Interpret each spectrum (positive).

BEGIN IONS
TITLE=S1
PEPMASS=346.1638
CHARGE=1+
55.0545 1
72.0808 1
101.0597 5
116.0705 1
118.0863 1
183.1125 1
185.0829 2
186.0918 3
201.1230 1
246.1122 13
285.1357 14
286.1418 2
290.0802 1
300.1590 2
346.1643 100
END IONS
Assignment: Assigned ions: 300.1590 C18H22NO3+, 246.1122 C14H16NO3+, 186.0918 C12H12NO+, 101.0597 C5H9O2+, 72.0808 C4H10N+, 55.0545 C4H7+. Formula C19H23NO5 ([M+H]+), rings plus double bonds: 9. No structure assigned. Elutes at 2.6 min.

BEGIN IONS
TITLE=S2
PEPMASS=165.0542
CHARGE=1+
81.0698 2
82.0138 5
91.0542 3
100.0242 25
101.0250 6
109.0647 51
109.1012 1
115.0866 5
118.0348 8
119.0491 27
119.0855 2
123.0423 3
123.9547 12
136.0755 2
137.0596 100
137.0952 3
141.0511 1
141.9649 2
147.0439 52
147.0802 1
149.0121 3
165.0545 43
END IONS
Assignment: Ion formula C9H9O3+; adduct and structure open. (p = 0.99). Elutes at 2.8 min.

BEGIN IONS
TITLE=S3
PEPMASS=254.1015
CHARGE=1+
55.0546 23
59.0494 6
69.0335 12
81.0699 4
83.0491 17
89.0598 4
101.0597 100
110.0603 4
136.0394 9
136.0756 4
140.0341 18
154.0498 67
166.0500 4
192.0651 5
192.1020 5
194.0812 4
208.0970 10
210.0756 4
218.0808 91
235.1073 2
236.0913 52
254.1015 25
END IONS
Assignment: C12H16NO5+; most likely C12H15NO5 as [M+H]+. No structure assigned. (p = 0.96). Elutes at 2.6 min.

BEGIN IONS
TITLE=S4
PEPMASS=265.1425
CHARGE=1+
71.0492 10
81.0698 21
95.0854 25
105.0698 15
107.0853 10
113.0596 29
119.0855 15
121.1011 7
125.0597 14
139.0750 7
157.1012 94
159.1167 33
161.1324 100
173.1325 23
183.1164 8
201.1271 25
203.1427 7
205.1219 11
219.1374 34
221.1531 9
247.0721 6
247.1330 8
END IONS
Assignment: Ion formula C15H21O4+; adduct and structure open. Class: Prenol lipids. (p = 1.00). Elutes at 2.8 min.

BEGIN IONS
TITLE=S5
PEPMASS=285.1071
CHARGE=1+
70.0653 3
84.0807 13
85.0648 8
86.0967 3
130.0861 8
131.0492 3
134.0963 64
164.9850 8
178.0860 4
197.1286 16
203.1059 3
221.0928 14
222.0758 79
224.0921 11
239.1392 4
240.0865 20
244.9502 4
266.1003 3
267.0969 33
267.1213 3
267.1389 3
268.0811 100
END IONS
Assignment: Ion formula C12H17N2O6+; adduct and structure open. (p = 0.99). Elutes at 2.8 min.

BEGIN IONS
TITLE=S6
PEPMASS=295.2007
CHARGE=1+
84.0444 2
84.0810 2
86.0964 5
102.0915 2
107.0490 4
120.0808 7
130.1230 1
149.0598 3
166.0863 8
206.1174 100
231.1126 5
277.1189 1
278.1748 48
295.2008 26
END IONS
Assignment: Ion formula probably C16H27N2O3+. This ion alone may not settle the call. (p = 0.58). Elutes at 2.7 min.

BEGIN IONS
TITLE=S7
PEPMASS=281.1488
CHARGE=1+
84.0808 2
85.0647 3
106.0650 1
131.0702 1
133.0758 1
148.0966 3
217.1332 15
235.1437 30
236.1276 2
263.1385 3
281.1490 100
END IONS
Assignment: C14H21N2O4+; most likely C14H20N2O4 as [M+H]+. No structure assigned. (p = 0.97). Elutes at 2.5 min.
Structure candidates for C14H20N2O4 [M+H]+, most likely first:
  O=C(CCc1cccnc1)NCCCCC(O)C(=O)O (in silico) 0.09
  CCC(C)C(N=Cc1c(CO)cnc(C)c1O)C(=O)O 0.06
  something else 0.85

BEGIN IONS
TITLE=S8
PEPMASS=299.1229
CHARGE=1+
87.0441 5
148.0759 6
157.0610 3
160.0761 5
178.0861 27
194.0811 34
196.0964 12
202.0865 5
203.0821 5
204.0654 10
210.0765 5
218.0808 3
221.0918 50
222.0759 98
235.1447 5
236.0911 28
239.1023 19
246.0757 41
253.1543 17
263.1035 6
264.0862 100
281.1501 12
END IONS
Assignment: Ion formula C13H19N2O6+; adduct and structure open. (p = 0.94). Elutes at 2.5 min.

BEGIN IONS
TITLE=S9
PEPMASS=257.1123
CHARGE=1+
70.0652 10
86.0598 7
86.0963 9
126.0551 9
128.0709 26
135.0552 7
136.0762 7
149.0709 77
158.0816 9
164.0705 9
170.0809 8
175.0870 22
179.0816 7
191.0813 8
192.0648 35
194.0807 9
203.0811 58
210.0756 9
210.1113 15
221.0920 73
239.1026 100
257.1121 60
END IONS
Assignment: C11H17N2O5+; most likely C11H16N2O5 as [M+H]+. No structure assigned. (p = 0.79). Elutes at 2.3 min.

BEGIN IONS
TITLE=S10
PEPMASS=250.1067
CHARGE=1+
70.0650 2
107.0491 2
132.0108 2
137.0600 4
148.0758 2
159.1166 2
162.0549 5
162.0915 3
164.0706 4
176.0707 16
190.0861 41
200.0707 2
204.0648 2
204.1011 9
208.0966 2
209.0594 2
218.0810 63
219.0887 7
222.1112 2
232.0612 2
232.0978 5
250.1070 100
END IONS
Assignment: Main product ions: 218.0810 C12H12NO3+, 204.1011 C12H14NO2+, 190.0861 C11H12NO2+, 176.0707 C10H10NO2+, 162.0549 C9H8NO2+, 137.0600 C8H9O2+. Ion formula C13H16NO4+; adduct and structure open. (p = 0.99). Elutes at 2.5 min.

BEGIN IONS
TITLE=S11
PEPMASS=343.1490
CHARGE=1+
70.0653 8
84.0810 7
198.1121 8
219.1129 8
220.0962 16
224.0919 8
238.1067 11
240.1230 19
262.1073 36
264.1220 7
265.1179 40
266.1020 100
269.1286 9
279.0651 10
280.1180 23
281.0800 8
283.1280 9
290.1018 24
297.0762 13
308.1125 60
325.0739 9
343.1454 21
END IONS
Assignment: Ion formula C15H23N2O7+; adduct and structure open. (p = 0.93). Elutes at 2.6 min.

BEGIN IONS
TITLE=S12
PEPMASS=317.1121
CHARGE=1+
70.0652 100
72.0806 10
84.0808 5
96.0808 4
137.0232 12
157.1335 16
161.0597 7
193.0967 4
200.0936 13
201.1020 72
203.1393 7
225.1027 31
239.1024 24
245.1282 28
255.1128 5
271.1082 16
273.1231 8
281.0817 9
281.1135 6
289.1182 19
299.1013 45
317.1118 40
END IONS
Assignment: Ion formula probably C16H17N2O5+. (p = 0.56). Elutes at 2.7 min.

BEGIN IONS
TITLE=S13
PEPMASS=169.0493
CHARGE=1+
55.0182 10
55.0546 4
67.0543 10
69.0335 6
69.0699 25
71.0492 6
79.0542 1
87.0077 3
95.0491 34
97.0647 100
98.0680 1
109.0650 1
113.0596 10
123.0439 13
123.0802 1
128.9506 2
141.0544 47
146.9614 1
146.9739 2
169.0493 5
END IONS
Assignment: Peaks explained: 141.0544 C7H9O3+, 97.0647 C6H9O+, 95.0491 C6H7O+, 69.0699 C5H9+. Ion formula C8H9O4+; adduct and structure open. (p = 0.99). Elutes at 2.5 min.

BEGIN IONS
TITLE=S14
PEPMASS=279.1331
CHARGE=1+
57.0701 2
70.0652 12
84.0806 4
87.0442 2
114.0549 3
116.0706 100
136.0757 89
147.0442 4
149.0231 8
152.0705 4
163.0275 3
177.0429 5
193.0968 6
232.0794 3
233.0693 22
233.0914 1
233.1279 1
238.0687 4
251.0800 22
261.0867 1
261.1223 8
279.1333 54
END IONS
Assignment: Assigned ions: 149.0231 C8H5O3+, 136.0757 C8H10NO+, 116.0706 C5H10NO2+, 70.0652 C4H8N+. C14H19N2O4+; most likely C14H18N2O4 as [M+H]+. No structure assigned. Class: Carboxylic acids and derivatives. (p = 0.98). Elutes at 2.4 min.
Structure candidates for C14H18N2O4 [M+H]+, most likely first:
  tyrosyl-proline, NC(Cc1ccc(O)cc1)C(=O)N1CCCC1C(=O)O 0.30
  something else 0.70

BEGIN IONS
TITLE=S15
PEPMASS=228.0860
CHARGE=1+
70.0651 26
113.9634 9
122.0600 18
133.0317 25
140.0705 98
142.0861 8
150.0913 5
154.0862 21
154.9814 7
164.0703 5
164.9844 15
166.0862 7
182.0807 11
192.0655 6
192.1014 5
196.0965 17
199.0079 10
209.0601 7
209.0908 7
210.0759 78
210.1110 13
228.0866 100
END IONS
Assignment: Ion formula C10H14NO5+; adduct and structure open. (p = 0.99). Elutes at 2.4 min.

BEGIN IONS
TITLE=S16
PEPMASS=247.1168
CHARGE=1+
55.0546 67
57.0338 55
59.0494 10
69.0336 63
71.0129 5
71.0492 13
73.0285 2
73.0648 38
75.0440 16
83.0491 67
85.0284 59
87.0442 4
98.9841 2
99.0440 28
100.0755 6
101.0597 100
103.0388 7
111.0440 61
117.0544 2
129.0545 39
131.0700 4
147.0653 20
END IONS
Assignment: Fragments: 111.0440 C6H7O2+, 101.0597 C5H9O2+, 85.0284 C4H5O2+, 83.0491 C5H7O+, 69.0336 C4H5O+, 55.0546 C4H7+. Ion formula probably C11H19O6+. (p = 0.81). Elutes at 2.8 min.

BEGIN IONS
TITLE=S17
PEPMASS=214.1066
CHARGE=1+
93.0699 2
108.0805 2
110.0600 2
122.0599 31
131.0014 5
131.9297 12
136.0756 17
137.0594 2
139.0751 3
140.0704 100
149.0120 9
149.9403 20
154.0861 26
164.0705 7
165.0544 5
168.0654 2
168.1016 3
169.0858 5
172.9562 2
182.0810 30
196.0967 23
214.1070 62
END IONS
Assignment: Main product ions: 182.0810 C9H12NO3+, 140.0704 C7H10NO2+, 122.0599 C7H8NO+. Ion formula C10H16NO4+; adduct and structure open. (p = 1.00). Elutes at 2.7 min.

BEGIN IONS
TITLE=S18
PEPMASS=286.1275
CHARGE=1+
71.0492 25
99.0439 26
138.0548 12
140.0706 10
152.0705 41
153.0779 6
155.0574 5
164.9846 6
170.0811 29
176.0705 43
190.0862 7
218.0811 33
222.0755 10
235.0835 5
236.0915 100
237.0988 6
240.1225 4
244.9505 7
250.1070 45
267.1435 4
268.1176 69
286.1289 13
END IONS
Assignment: C13H20NO6+; most likely C13H19NO6 as [M+H]+. No structure assigned. (p = 0.92). Elutes at 2.5 min.
Structure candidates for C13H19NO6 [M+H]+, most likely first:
  COC1=C(N2C(=O)CCC2CO)CC(O)(CO)CC1=O 0.10
  something else 0.90

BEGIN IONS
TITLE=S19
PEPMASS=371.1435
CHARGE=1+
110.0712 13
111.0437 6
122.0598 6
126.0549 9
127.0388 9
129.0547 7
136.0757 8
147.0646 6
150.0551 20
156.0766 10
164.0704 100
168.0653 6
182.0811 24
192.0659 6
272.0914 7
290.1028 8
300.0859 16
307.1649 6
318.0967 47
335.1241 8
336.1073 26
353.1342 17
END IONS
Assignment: Ion formula C16H23N2O8+; adduct and structure open. (p = 0.95). Elutes at 2.6 min.

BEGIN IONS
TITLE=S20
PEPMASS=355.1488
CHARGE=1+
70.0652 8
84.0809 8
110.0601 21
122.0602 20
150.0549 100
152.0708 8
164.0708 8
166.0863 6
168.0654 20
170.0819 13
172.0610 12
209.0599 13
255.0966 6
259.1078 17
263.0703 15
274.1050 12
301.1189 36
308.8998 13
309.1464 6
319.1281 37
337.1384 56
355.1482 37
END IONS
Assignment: Ion formula probably C16H23N2O7+. (p = 0.81). Elutes at 2.6 min.

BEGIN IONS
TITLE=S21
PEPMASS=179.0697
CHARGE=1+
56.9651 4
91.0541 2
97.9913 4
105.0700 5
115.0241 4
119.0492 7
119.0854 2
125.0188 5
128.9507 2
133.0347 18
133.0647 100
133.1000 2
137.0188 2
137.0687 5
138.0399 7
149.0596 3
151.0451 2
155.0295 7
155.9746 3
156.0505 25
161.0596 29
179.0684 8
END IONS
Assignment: C10H11O3+; most likely C10H10O3 as [M+H]+. No structure assigned. (p = 0.91). Elutes at 2.8 min.

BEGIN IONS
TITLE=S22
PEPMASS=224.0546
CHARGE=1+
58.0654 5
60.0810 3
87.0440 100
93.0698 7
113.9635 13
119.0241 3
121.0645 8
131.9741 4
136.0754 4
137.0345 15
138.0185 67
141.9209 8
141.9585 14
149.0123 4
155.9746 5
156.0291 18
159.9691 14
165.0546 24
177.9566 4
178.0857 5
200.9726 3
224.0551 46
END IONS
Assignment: Ion formula C10H10NO5+; adduct and structure open. This ion alone may not settle the call. (p = 0.96). Elutes at 2.7 min.

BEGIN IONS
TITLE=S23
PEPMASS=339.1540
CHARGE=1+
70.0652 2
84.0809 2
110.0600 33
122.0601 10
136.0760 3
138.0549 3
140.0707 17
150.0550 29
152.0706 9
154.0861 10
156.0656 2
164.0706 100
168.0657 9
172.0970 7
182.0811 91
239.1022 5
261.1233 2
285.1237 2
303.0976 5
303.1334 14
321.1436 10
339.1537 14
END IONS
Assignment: Ion formula C16H23N2O6+; adduct and structure open. (p = 0.97). Elutes at 2.7 min.

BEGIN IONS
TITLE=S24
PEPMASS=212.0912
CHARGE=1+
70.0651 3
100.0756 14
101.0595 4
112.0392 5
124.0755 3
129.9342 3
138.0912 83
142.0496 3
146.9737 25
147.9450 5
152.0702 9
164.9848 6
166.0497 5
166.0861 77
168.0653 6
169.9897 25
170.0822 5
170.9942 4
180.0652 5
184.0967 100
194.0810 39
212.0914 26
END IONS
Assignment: Ion formula C10H14NO4+; adduct and structure open. (p = 1.00). Elutes at 2.5 min.

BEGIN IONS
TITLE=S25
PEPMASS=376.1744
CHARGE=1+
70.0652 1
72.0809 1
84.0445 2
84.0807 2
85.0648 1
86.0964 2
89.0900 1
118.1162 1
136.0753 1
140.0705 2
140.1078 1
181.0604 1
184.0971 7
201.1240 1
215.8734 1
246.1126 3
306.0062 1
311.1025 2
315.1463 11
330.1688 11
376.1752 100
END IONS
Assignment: Fragments: 330.1688 C19H24NO4+, 246.1126 C14H16NO3+, 184.0971 C9H14NO3+. Ion formula probably C20H26NO6+. (p = 0.85). Elutes at 2.5 min.
Structure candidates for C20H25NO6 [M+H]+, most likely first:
  N-{[(4-butyl-2-oxo-2H-chromen-7-yl)oxy]acetyl}-valine, CCCCc1cc(=O)oc2cc(OCC(=O)NC(C(=O)O)C(C)C)ccc12 0.13
  CCCc1cc(=O)oc2c(C)c(OCC(=O)NC(C(=O)O)C(C)C)ccc12 0.11
  CCCc1cc(=O)oc2c(C)c(OCC(=O)NC(CCC)C(=O)O)ccc12 0.08
  CCCCc1cc(=O)oc2cc(OCC(=O)NC(CCC)C(=O)O)ccc12 0.07
  CCc1cc(=O)oc2c(C)c(OCC(=O)NC(C(=O)O)C(C)CC)ccc12 0.05
  something else 0.56

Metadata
Organism or sample type: Equus quagga boehmi
Acquired on: Q Exactive
Material: feces
Extract: 50% methanol
Method: LC-MS/MS, Q Exactive, DDA
Project: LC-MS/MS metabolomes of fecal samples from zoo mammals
